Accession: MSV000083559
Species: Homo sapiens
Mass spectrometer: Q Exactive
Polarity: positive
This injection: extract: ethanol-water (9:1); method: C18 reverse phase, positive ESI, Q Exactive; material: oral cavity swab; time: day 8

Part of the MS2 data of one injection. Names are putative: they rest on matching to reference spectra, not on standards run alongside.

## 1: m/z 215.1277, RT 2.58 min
strong (>30%): 123.080 151.075 [C9H11O2+ (C2H8O2 lost)]
medium (5-30%): 79.054 [C6H7+ (C5H12O4 lost)] 81.070 [C6H9+ (C5H10O4 lost)] 95.086 [C7H11+ (C4H8O4 lost)] 105.070 [C8H9+ (C3H10O4 lost)] 124.084 133.065 [C9H9O+ (C2H10O3 lost)] 152.079 197.117 [C11H17O3+ (H2O lost)]
Annotation: Likely formula C11H18O4 ([M+H]+, ion C11H19O4+).
Candidates for C11H18O4 [M+H]+, with the chance of each: COC(=O)CCC=CCCCC(=O)OC (in silico): 0.11; dimethyl 2-(4-methylpent-4-enyl)propanedioate, C=C(C)CCCC(C(=O)OC)C(=O)OC: 0.09; dimethyl (Z)-3-methyloct-2-enedioate, COC(=O)C=C(C)CCCCC(=O)OC: 0.04; none of these: 0.76

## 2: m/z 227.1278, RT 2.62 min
strong (>30%): 95.085 [C7H11+ (C5H8O4 lost)] 135.117 [C10H15+ (C2H4O4 lost)] 145.101 [C11H13+ (CH6O4 lost)] 163.112 [C11H15O+ (CH2O2 + H2O lost)] 227.128 [C12H19O4+ precursor]
medium (5-30%): 81.070 [C6H9+ (C6H10O4 lost)] 93.070 [C7H9+ (C5H10O4 lost)] 107.085 [C8H11+ (C4H8O4 lost)] 121.101 181.122 [C11H17O2+ (CH2O2 lost)]
Annotation: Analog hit: Dodecanedioic acid | O=C(O)CCCCCCCCCCC(=O)O | [M+H]+ | delta -4.0313 | -H4. That gives C12H18O4 ([M+H]+). The scaffold is a hypothesis.

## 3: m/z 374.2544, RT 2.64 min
strong (>30%): 59.050 [C3H7O+] 85.065 [C5H9O+] 95.086 [C7H11+] 99.044 [C5H7O2+] 107.086 [C8H11+] 109.065 [C7H9O+] 123.080 125.096 155.107 [C9H15O2+] 311.221 [C18H31O4+ (CH5NO2 lost)]
Annotation: Likely formula C19H32O6 ([M+NH4]+, ion C19H36NO6+).

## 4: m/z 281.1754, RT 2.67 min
strong (>30%): 71.049 [C4H7O+] 107.049 [C7H7O+ (C9H18O3 lost)] 127.112 [C8H15O+ (C8H10O3 lost)] 155.107 [C9H15O2+ (C7H10O2 lost)] 177.091 [C11H13O2+ (C5H12O2 lost)] 245.153 [C16H21O2+ (2 H2O lost)] 281.173 [C16H25O4+ precursor]
medium (5-30%): 159.080 195.101 [C11H15O3+ (C5H10O lost)] 263.164 [C16H23O3+ (H2O lost)]
Annotation: Likely formula C16H24O4 ([M+H]+, ion C16H25O4+).

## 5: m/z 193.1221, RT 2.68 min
strong (>30%): 133.101 [C10H13+ (C2H4O2 lost)] 135.080 [C9H11O+ (C3H6O lost)]
medium (5-30%): 93.070 [C7H9+ (C5H8O2 lost)] 105.033 [C7H5O+ (C5H12O lost)] 105.070 [C8H9+ (C4H8O2 lost)] 107.085 [C8H11+ (C4H6O2 lost)] 134.104 136.084 175.112 [C12H15O+ (H2O lost)] 193.122 [C12H17O2+ precursor]
Annotation: The ion is C12H17O2+.

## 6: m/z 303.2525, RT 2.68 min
strong (>30%): 81.070 [C6H9+] 93.070 [C7H9+] 95.085 [C7H11+] 107.085 [C8H11+ (C9H24O4 lost)] 109.101 [C8H13+ (C9H22O4 lost)] 121.101 135.117 [C10H15+ (C7H20O4 lost)] 137.060 149.132 [C11H17+ (C6H18O4 lost)] 151.039
Annotation: Likely formula C17H34O4 ([M+H]+, ion C17H35O4+).

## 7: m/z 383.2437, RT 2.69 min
strong (>30%): 59.050 [C3H7O+] 71.049 [C4H7O+] 95.049 [C6H7O+] 99.044 [C5H7O2+] 107.086 [C8H11+] 109.065 [C7H9O+] 123.042 123.080 125.096 383.242 [C21H35O6+ precursor]
Annotation: The ion is C21H35O6+. Another ion of the same compound would help confirm this.

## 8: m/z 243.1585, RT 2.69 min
strong (>30%): 71.049 [C4H7O+ (C9H16O3 lost)] 99.044 [C5H7O2+ (C8H16O2 lost)] 107.085 [C8H11+ (C5H12O4 lost)] 109.065 [C7H9O+ (C6H14O3 lost)] 133.101 [C10H13+ (C3H10O4 lost)] 139.112 [C9H15O+ (C4H8O3 lost)] 173.132 191.143 209.154
medium (5-30%): 93.070 [C7H9+ (C6H14O4 lost)]
Annotation: Likely formula C13H22O4 ([M+H]+, ion C13H23O4+).

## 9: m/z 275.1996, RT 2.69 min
strong (>30%): 95.086 [C7H11+ (C11H16O2 lost)] 109.065 [C7H9O+ (C11H18O lost)] 119.085 [C9H11+ (C9H16O2 lost)] 147.117 [C11H15+ (C7H12O2 lost)] 189.127 [C13H17O+ (C5H10O lost)] 223.169 [C14H23O2+ (C4H4 lost)] 257.137 275.200 [C18H27O2+ precursor]
medium (5-30%): 93.070 [C7H9+ (C11H18O2 lost)] 137.096 [C9H13O+ (C9H14O lost)]
Annotation: The ion is C18H27O2+.

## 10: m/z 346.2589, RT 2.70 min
strong (>30%): 107.085 [C8H11+] 125.096 127.112 [C8H15O+] 155.107 [C9H15O2+ (C9H21NO3 lost)] 175.148 [C13H19+ (C5H17NO5 lost)] 193.159 211.169 [C13H23O2+ (C5H13NO3 lost)] 275.200 [C18H27O2+ (H9NO3 lost)] 293.210 [C18H29O3+ (2 H2O + NH3 lost)] 311.221 [C18H31O4+ (H2O + NH3 lost)]
Annotation: Likely formula C18H32O5 ([M+NH4]+, ion C18H36NO5+).

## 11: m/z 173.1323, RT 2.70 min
strong (>30%): 95.086 [C7H11+ (C6H6 lost)] 109.101 [C8H13+ (C5H4 lost)] 131.086 [C10H11+ (C3H6 lost)] 155.107 173.133 [C13H17+ precursor]
medium (5-30%): 67.055 [C5H7+ (C8H10 lost)] 85.028 119.086 [C9H11+ (C4H6 lost)] 137.096 145.101 [C11H13+ (C2H4 lost)]
Annotation: The ion is C13H17+.

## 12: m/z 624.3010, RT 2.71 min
strong (>30%): 85.028 [C4H5O2+] 103.039 [C4H7O3+] 107.049 [C7H7O+] 127.039 [C6H7O3+] 145.050 [C6H9O4+] 147.044 [C9H7O2+] 163.060 [C6H11O5+]
medium (5-30%): 97.028 [C5H5O2+] 99.044 [C5H7O2+] 109.028 [C6H5O2+]
Annotation: Likely formula C31H42O12 ([M+NH4]+, ion C31H46NO12+). Likely class: Saccharolipids.
Candidates for C31H42O12 [M+NH4]+, with the chance of each: CC(O)(CC(=O)O)CC(=O)OCC1OC(OC(CCCCc2ccc(O)cc2)CCc2ccc(O)cc2)C(O)C(O)C1O (in silico): 0.15; none of these: 0.85

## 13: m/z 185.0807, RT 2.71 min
strong (>30%): 125.060 [C7H9O2+ (C2H4O2 lost)] 153.055 [C8H9O3+ (CH4O lost)] 185.081 [C9H13O4+ precursor]
medium (5-30%): 110.036 154.062
weak (<5%): 126.063 139.039 [C7H7O3+ (C2H6O lost)] 155.066 170.057
Annotation: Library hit: 3,4,5-Trimethoxyphenol; C9H12O4; [M+H]+; COc1cc(O)cc(OC)c1OC. Belongs to Phenols.

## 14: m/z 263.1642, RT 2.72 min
strong (>30%): 71.049 [C4H7O+ (C12H16O2 lost)] 97.028 [C5H5O2+ (C11H18O lost)] 127.112 [C8H15O+ (C8H8O2 lost)] 133.101 [C10H13+ (C6H10O3 lost)] 147.117 [C11H15+ (C5H8O3 lost)] 159.081 [C11H11O+ (C5H12O2 lost)] 165.127 [C11H17O+ (C5H6O2 lost)] 173.096 [C12H13O+ (C4H10O2 lost)] 245.154 [C16H21O2+ (H2O lost)] 263.164 [C16H23O3+ precursor]
Annotation: The ion is C16H23O3+.

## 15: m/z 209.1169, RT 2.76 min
strong (>30%): 93.070 [C7H9+ (C5H8O3 lost)] 99.044 [C5H7O2+ (C7H10O lost)] 107.085 [C8H11+ (C4H6O3 lost)] 121.065 [C8H9O+ (C4H8O2 lost)] 121.101 123.080 125.060 [C7H9O2+ (C5H8O lost)] 133.101 [C10H13+ (C2H4O3 lost)] 149.060 [C9H9O2+ (C3H8O lost)] 153.091 [C9H13O2+ (C3H4O lost)]
Annotation: The ion is C12H17O3+.

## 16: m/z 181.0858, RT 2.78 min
strong (>30%): 99.044 [C5H7O2+ (C5H6O lost)] 135.080 [C9H11O+ (CH2O2 lost)] 163.075 [C10H11O2+ (H2O lost)] 181.086 [C10H13O3+ precursor]
medium (5-30%): 93.070 95.049 107.049 107.085 [C8H11+ (C2H2O3 lost)] 121.065 [C8H9O+ (C2H4O2 lost)] 136.084
Annotation: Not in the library, but it fragments like Phloroglucinol (Oc1cc(O)cc(O)c1) offset by +54.0470 = +C4H6. That gives C10H12O3 ([M+H]+). The scaffold is a hypothesis.

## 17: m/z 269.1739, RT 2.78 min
strong (>30%): 59.050 [C3H7O+] 67.055 [C5H7+] 81.070 [C6H9+ (C9H16O4 lost)] 93.070 [C7H9+ (C8H16O4 lost)] 95.085 [C7H11+ (C8H14O4 lost)] 107.085 [C8H11+ (C7H14O4 lost)] 131.085 [C10H11+ (C5H14O4 lost)] 149.132 [C11H17+ (C4H8O4 lost)] 159.117 [C12H15+ (C3H10O4 lost)] 269.174 [C15H25O4+ precursor]
Annotation: The ion is C15H25O4+.

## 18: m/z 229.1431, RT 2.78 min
strong (>30%): 67.055 [C5H7+ (C7H14O4 lost)] 109.101 [C8H13+ (C4H8O4 lost)] 229.143 [C12H21O4+ precursor]
medium (5-30%): 57.034 [C3H5O+ (C9H16O3 lost)] 81.070 [C6H9+ (C6H12O4 lost)] 95.085 [C7H11+ (C5H10O4 lost)] 110.105 119.086 [C9H11+ (C3H10O4 lost)] 155.107 [C9H15O2+ (C3H6O2 lost)] 173.117 [C9H17O3+ (C3H4O lost)]
Annotation: Likely formula C12H20O4 ([M+H]+, ion C12H21O4+).

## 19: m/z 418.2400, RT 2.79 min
strong (>30%): 71.049 [C4H7O+] 99.044 [C5H7O2+]
medium (5-30%): 83.049 [C5H7O+] 95.085 [C7H11+] 123.080 125.096 167.070 [C9H11O3+] 181.050 [C9H9O4+] 191.070 [C11H11O3+] 383.205 [C20H31O7+ (H2O + NH3 lost)]
Annotation: Likely formula C20H32O8 ([M+NH4]+, ion C20H36NO8+).

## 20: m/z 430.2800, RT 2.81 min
strong (>30%): 71.049 [C4H7O+] 99.044 [C5H7O2+] 104.107 107.085 [C8H11+] 125.096 127.112 [C8H15O+] 143.107 [C8H15O2+] 155.107 [C9H15O2+] 209.117 [C12H17O3+] 377.231 [C22H33O5+ (2 H2O + NH3 lost)]
Annotation: The ion is C22H40NO7+.

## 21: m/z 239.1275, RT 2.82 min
strong (>30%): 105.033 [C7H5O+ (C6H14O3 lost)] 163.075 [C10H11O2+ (C3H8O2 lost)]
medium (5-30%): 106.037 164.079
weak (<5%): 59.049 95.049
Annotation: Likely formula C13H18O4 ([M+H]+, ion C13H19O4+). Likely class: Benzene and substituted derivatives.

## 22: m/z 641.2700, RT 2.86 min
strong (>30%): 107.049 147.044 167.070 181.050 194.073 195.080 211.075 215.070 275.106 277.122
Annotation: Unassigned.

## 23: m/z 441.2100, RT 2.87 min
strong (>30%): 441.209 [C20H34NaO9+ precursor]
medium (5-30%): 59.050 [C3H7O+] 117.091 [C6H13O2+]
weak (<5%): 95.086 [C7H11+] 99.044 [C5H7O2+] 107.085 [C8H11+] 125.096 175.133 [C9H19O3+] 197.078 [C8H14NaO4+] 211.094 [C9H16NaO4+]
Annotation: Likely formula C20H34O9 ([M+Na]+, ion C20H34NaO9+).

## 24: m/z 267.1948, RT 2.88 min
strong (>30%): 71.049 [C4H7O+ (C12H20O2 lost)] 95.085 [C7H11+ (C9H16O3 lost)] 121.101 127.112 [C8H15O+ (C8H12O2 lost)] 139.112 [C9H15O+ (C7H12O2 lost)] 155.107 [C9H15O2+ (C7H12O lost)] 181.122 [C11H17O2+ (C5H10O lost)]
medium (5-30%): 123.080 163.112 [C11H15O+ (C5H12O2 lost)] 249.148
Annotation: The ion is C16H27O3+.

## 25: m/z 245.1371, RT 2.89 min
strong (>30%): 97.101 [C7H13+ (C5H8O5 lost)] 125.096 189.112 [C9H17O4+ (C3H4O lost)] 245.138 [C12H21O5+ precursor]
medium (5-30%): 55.055 [C4H7+ (C8H14O5 lost)] 57.034 [C3H5O+ (C9H16O4 lost)] 83.086 [C6H11+ (C6H10O5 lost)] 107.085 [C8H11+ (C4H10O5 lost)] 152.079 171.102 [C9H15O3+ (C3H6O2 lost)]
Annotation: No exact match. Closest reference: Diethyl 2-methyl-3-oxosuccinate, CCOC(=O)C(=O)C(C)C(=O)OCC ([M+H]+ 203.0914), shifted by +42.0470 (+C3H6). So [M+H]+ of C12H20O5. Treat the relationship as a lead only.

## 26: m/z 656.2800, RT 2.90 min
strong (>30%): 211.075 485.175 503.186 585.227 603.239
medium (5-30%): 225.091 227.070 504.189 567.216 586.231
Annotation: No confident match or formula.

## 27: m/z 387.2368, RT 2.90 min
strong (>30%): 55.055 [C4H7+] 97.101 [C7H13+] 107.085 [C8H11+] 125.096 189.112 [C9H17O4+ (C11H18O3 lost)]
medium (5-30%): 79.054 [C6H7+] 81.070 [C6H9+] 83.086 [C6H11+] 351.217 [C20H31O5+ (2 H2O lost)] 387.238 [C20H35O7+ precursor]
Annotation: The ion is C20H35O7+.

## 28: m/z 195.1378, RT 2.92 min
strong (>30%): 67.055 [C5H7+ (C7H12O2 lost)] 81.070 [C6H9+ (C6H10O2 lost)] 93.070 [C7H9+ (C5H10O2 lost)] 95.085 [C7H11+ (C5H8O2 lost)] 107.085 [C8H11+ (C4H8O2 lost)] 133.101 [C10H13+ (C2H6O2 lost)] 135.117 [C10H15+ (C2H4O2 lost)] 149.133 [C11H17+ (CH2O2 lost)]
medium (5-30%): 79.054 [C6H7+ (C6H12O2 lost)] 91.054 [C7H7+ (C5H12O2 lost)]
Annotation: The ion is C12H19O2+.

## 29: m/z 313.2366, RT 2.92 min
strong (>30%): 67.054 [C5H7+] 69.070 [C5H9+] 81.070 [C6H9+] 93.070 [C7H9+] 95.085 [C7H11+] 107.085 [C8H11+] 109.101 [C8H13+] 121.101 125.096 277.215 [C18H29O2+ (2 H2O lost)]
Annotation: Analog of FA 18:2;O; mass difference +15.9949, +O. Formula C18H32O4, [M+H]+. Most simply an extra oxygen (hydroxylated or oxidized form), position undetermined. Treat the relationship as a lead only.

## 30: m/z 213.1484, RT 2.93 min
strong (>30%): 67.055 [C5H7+ (C7H14O3 lost)] 81.070 [C6H9+ (C6H12O3 lost)] 93.070 [C7H9+ (C5H12O3 lost)] 107.085 [C8H11+ (C4H10O3 lost)] 149.132 [C11H17+ (CH2O2 + H2O lost)]
medium (5-30%): 79.054 [C6H7+ (C6H14O3 lost)] 83.086 [C6H11+ (C6H10O3 lost)] 95.085 [C7H11+ (C5H10O3 lost)] 133.101 [C10H13+ (C2H8O3 lost)] 135.117 [C10H15+ (C2H6O3 lost)]
Annotation: The ion is C12H21O3+.

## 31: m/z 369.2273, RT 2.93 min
strong (>30%): 97.101 [C7H13+] 125.096 153.091 [C9H13O2+] 189.112 [C9H17O4+ (C11H16O2 lost)] 369.228 [C20H33O6+ precursor]
medium (5-30%): 55.055 [C4H7+] 67.055 [C5H7+] 81.070 [C6H9+] 107.086 [C8H11+] 209.117 [C12H17O3+ (C8H16O3 lost)]
Annotation: The ion is C20H33O6+.

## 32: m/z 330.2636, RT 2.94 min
strong (>30%): 67.055 [C5H7+] 81.070 [C6H9+] 93.070 [C7H9+] 95.085 [C7H11+] 107.085 [C8H11+] 109.101 [C8H13+] 121.101 155.107 [C9H15O2+ (C9H21NO2 lost)] 173.117 [C9H17O3+ (C9H19NO lost)] 277.216 [C18H29O2+ (2 H2O + NH3 lost)]
Annotation: Likely formula C18H32O4 ([M+NH4]+, ion C18H36NO4+).

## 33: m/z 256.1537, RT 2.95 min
strong (>30%): 59.050 [C3H7O+ (C10H15NO3 lost)] 105.033 [C7H5O+ (C6H17NO3 lost)] 163.075 [C10H11O2+ (C3H11NO2 lost)]
medium (5-30%): 81.070 [C6H9+ (C7H13NO4 lost)] 95.085 [C7H11+ (C6H11NO4 lost)] 99.080 [C6H11O+ (C7H11NO3 lost)] 107.086 [C8H11+ (C5H11NO4 lost)] 109.065 [C7H9O+ (C6H13NO3 lost)] 117.091 [C6H13O2+ (C7H9NO2 lost)] 164.079
Annotation: Likely formula C13H18O4 ([M+NH4]+, ion C13H22NO4+). Likely class: Benzene and substituted derivatives.

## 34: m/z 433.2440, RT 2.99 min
strong (>30%): 97.101 [C7H13+] 125.096 189.112 [C9H17O4+] 227.128 [C12H19O4+] 245.138 [C12H21O5+ (C9H16O4 lost)]
medium (5-30%): 83.086 [C6H11+] 107.085 [C8H11+] 171.101 [C9H15O3+] 228.131 415.233 [C21H35O8+ (H2O lost)]
Annotation: Ion formula probably C21H37O9+.

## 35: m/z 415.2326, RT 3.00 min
strong (>30%): 97.101 [C7H13+] 125.096 189.112 [C9H17O4+] 227.128 [C12H19O4+ (C9H16O4 lost)]
medium (5-30%): 55.055 [C4H7+] 67.055 [C5H7+] 83.086 [C6H11+] 107.085 [C8H11+] 171.102 [C9H15O3+] 415.233 [C21H35O8+ precursor]
Annotation: The ion is C21H35O8+.

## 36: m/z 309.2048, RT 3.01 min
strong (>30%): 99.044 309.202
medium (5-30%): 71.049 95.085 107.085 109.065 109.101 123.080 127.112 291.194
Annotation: No annotation.

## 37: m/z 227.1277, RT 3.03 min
strong (>30%): 71.049 [C4H7O+ (C8H12O3 lost)] 97.101 [C7H13+ (C5H6O4 lost)] 109.101 [C8H13+ (C4H6O4 lost)] 123.080 125.096 227.128 [C12H19O4+ precursor]
medium (5-30%): 99.044 [C5H7O2+ (C7H12O2 lost)] 107.085 [C8H11+ (C4H8O4 lost)] 167.143 189.112 [C9H17O4+ (C3H2 lost)]
Annotation: The ion is C12H19O4+. May be an in-source fragment.

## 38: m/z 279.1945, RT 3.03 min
strong (>30%): 81.070 [C6H9+ (C11H18O3 lost)] 93.070 [C7H9+ (C10H18O3 lost)] 95.085 [C7H11+ (C10H16O3 lost)] 105.070 [C8H9+ (C9H18O3 lost)] 107.085 [C8H11+ (C9H16O3 lost)] 109.065 [C7H9O+ (C10H18O2 lost)] 109.101 [C8H13+ (C9H14O3 lost)] 131.049 [C9H7O+ (C8H20O2 lost)] 157.101 261.185 [C17H25O2+ (H2O lost)]
Annotation: The ion is C17H27O3+.
